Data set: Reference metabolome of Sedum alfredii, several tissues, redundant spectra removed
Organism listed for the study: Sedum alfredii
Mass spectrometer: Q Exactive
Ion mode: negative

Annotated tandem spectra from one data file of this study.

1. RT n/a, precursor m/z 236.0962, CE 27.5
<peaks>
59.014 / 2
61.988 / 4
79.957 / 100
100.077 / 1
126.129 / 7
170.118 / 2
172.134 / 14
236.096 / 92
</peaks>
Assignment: Main product ions: 172.134 C9H18NO2-, 126.129 C8H16N-. Likely formula C9H19NO4S ([M-H]-, ion C9H18NO4S-). Estimated probability 0.99.
Chance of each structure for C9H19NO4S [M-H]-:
  (dibutylamino)-oxomethanesulfonic acid, CCCCN(CCCC)C(=O)S(=O)(=O)O (11%)
  something else (89%)

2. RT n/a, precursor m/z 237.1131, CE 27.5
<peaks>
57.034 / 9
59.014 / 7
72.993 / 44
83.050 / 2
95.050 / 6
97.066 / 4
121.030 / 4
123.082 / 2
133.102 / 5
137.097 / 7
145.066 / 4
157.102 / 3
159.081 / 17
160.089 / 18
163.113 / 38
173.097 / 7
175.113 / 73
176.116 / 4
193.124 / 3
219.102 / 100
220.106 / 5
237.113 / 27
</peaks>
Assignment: Ion formula C13H17O4-; adduct and structure open. Estimated probability 1.00.

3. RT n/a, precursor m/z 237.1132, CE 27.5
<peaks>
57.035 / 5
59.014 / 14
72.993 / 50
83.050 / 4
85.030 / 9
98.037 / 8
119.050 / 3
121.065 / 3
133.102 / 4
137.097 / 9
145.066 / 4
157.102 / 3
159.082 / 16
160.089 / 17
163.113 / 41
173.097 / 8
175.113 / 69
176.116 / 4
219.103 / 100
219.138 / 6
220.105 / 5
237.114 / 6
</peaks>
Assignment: Ion formula C13H17O4-; adduct and structure open. Estimated probability 1.00.

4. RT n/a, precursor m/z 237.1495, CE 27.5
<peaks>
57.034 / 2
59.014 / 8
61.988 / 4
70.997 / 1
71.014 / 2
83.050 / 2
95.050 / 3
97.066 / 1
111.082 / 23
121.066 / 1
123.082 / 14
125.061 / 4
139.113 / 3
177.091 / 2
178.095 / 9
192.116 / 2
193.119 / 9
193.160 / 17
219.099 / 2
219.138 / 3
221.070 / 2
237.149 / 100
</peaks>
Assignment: Ion formula C14H21O3-; adduct and structure open. Estimated probability 1.00.

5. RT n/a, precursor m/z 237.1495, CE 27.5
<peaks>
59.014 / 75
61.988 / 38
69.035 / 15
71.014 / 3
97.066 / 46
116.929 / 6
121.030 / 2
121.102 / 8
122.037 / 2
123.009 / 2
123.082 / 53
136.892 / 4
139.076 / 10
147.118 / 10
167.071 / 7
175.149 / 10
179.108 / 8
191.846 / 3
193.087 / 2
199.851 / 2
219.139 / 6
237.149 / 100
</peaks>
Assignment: Ion formula C14H21O3-; adduct and structure open. Likely class: Fatty Acyls. Estimated probability 1.00.

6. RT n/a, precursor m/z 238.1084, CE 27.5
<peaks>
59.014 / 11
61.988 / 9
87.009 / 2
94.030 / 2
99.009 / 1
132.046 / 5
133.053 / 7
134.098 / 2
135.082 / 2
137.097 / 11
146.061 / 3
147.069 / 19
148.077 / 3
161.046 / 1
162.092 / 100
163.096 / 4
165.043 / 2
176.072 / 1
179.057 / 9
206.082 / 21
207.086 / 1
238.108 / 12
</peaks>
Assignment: Likely formula C12H17NO4 ([M-H]-, ion C12H16NO4-). Estimated probability 0.99.

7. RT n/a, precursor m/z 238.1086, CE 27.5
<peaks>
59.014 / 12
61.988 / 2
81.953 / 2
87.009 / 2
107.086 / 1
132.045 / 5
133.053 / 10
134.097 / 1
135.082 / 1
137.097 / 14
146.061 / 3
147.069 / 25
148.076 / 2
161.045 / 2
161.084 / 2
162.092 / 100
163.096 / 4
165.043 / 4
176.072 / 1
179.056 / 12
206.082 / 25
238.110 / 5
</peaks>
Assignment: Likely formula C12H17NO4 ([M-H]-, ion C12H16NO4-). Estimated probability 0.99.

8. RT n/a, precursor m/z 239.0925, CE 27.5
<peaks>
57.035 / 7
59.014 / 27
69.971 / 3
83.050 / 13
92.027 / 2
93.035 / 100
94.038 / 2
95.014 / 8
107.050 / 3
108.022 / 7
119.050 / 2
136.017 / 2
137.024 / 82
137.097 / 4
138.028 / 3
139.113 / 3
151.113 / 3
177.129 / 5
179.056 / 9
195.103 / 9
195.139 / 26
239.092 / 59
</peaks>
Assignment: Main product ions: 137.024 C7H5O3-, 93.035 C6H5O-, 59.014 C2H3O2-. Likely formula C12H16O5 ([M-H]-, ion C12H15O5-). Estimated probability 0.97.

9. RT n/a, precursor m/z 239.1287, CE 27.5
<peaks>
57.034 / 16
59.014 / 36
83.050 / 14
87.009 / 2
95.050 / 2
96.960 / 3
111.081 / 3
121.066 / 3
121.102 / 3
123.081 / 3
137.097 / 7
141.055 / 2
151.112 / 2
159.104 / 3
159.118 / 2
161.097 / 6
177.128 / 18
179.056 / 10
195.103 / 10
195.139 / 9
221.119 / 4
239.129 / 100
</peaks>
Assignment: Fragment formulas: 195.139 C12H19O2-, 195.103 C11H15O3-, 177.128 C12H17O-, 83.050 C5H7O-, 59.014 C2H3O2-, 57.034 C3H5O-. Ion formula C13H19O4-; adduct and structure open. Estimated probability 1.00.

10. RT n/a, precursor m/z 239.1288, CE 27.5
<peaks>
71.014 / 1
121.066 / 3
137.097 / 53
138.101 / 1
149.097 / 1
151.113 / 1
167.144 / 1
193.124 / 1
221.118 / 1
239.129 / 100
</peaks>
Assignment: Fragments: 137.097 C9H13O-, 121.066 C8H9O-. Ion formula C13H19O4-; adduct and structure open. Estimated probability 1.00.

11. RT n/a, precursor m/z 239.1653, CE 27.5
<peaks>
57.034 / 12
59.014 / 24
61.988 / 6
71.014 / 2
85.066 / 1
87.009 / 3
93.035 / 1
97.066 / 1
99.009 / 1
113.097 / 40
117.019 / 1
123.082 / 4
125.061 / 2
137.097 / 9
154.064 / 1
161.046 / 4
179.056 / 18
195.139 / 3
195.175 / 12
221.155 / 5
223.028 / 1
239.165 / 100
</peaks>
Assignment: Ion formula C14H23O3-; adduct and structure open. Estimated probability 1.00.

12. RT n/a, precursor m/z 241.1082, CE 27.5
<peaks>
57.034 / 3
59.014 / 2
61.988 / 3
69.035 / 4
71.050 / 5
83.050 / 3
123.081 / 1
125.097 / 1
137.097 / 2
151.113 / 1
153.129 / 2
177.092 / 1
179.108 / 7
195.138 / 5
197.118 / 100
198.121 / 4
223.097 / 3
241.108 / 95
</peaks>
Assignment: Assigned ions: 197.118 C11H17O3-, 179.108 C11H15O2-, 71.050 C4H7O-. Likely formula C12H18O5 ([M-H]-, ion C12H17O5-). Estimated probability 0.99.

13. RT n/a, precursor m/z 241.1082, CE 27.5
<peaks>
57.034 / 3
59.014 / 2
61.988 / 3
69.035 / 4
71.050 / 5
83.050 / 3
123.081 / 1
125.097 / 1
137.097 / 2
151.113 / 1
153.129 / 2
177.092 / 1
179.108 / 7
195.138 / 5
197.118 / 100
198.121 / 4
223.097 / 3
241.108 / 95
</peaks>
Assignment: Assigned ions: 197.118 C11H17O3-, 179.108 C11H15O2-. Likely formula C12H18O5 ([M-H]-, ion C12H17O5-). Estimated probability 0.99.

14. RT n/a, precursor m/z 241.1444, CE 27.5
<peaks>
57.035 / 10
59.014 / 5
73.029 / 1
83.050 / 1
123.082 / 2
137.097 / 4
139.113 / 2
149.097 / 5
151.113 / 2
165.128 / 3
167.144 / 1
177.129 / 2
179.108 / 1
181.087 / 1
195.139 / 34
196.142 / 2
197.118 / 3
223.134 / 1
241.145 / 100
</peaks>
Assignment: Ion formula C13H21O4-; adduct and structure open. Estimated probability 1.00.

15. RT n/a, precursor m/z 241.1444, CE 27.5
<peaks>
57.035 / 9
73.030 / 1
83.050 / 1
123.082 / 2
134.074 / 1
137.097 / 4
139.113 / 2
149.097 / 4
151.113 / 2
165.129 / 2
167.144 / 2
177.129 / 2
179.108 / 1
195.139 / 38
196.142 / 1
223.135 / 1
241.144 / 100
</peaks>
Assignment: Assigned ions: 195.139 C12H19O2-, 149.097 C10H13O-, 57.035 C3H5O-. Ion formula C13H21O4-; adduct and structure open. Estimated probability 1.00.

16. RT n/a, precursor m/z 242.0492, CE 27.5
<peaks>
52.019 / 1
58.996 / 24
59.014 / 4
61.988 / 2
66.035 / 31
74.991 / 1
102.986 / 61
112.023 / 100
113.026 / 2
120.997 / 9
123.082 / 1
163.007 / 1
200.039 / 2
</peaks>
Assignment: Likely formula C10H13NO4S ([M-H]-, ion C10H12NO4S-). Estimated probability 0.79.

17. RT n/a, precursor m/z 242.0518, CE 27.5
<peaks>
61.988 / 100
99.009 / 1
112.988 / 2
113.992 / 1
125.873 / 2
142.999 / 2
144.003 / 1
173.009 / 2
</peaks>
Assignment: Ion formula probably C6H12NO9-. Estimated probability 0.74.

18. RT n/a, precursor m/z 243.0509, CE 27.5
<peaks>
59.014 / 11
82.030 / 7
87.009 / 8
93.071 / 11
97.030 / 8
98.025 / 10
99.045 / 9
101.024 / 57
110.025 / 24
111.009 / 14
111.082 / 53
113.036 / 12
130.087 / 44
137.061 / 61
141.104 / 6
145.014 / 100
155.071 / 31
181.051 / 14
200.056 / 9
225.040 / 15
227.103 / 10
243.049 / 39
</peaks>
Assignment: Likely formula C10H12O7 ([M-H]-, ion C10H11O7-). Estimated probability 0.99.

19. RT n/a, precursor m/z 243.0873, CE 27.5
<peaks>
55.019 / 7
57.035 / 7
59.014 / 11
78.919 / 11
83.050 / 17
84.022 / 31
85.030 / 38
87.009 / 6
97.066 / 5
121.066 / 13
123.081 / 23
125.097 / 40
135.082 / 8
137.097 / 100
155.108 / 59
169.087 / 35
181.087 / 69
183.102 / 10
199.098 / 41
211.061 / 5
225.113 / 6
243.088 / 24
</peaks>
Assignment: Likely formula C11H16O6 ([M-H]-, ion C11H15O6-). Estimated probability 0.99.

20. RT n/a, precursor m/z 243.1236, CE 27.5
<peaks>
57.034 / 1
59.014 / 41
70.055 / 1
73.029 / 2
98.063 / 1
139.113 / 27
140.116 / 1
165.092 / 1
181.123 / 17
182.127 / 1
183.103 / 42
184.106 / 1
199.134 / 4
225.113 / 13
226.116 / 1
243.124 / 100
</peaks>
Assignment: Ion formula C12H19O5-; adduct and structure open. Estimated probability 1.00.

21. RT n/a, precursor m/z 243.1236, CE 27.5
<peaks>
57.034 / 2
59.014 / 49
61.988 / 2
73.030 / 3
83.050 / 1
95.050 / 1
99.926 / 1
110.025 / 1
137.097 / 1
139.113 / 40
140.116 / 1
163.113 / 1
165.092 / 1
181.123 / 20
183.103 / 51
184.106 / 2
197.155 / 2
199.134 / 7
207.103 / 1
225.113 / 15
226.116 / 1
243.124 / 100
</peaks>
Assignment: Ion formula C12H19O5-; adduct and structure open. Estimated probability 1.00.

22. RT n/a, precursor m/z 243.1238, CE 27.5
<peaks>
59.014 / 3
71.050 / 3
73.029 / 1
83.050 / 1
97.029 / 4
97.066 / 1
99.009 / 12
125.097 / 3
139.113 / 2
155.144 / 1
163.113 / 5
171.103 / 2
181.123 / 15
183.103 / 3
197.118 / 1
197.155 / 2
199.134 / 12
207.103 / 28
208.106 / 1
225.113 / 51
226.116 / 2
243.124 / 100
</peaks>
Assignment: Neutral formula C12H20O5 ([M-H]-); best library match 4-Oxododecanedioic acid, SMILES O=C(O)CCCCCCCC(=O)CCC(=O)O. Shorthand FA 12:2;O3.

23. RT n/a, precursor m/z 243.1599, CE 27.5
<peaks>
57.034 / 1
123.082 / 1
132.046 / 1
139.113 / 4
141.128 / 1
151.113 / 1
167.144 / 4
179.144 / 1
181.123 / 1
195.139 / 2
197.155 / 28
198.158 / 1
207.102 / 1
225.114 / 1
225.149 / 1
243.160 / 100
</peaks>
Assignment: Ion formula C13H23O4-; adduct and structure open. Estimated probability 0.99.

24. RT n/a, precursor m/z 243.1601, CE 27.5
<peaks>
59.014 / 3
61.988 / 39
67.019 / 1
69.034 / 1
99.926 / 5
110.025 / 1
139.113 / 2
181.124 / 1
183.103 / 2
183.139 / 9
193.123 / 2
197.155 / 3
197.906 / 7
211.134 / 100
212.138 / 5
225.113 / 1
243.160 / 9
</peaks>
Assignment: Ion formula C13H23O4-; adduct and structure open. Estimated probability 1.00.

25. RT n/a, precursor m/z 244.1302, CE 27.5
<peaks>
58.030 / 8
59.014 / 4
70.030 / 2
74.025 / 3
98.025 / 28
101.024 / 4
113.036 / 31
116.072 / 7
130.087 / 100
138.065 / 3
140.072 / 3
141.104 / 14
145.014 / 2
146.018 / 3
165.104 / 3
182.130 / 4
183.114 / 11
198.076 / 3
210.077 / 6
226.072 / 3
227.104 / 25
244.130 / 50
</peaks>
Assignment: Ion formula C10H18N3O4-; adduct and structure open. Likely class: Carboxylic acids and derivatives. Estimated probability 1.00.
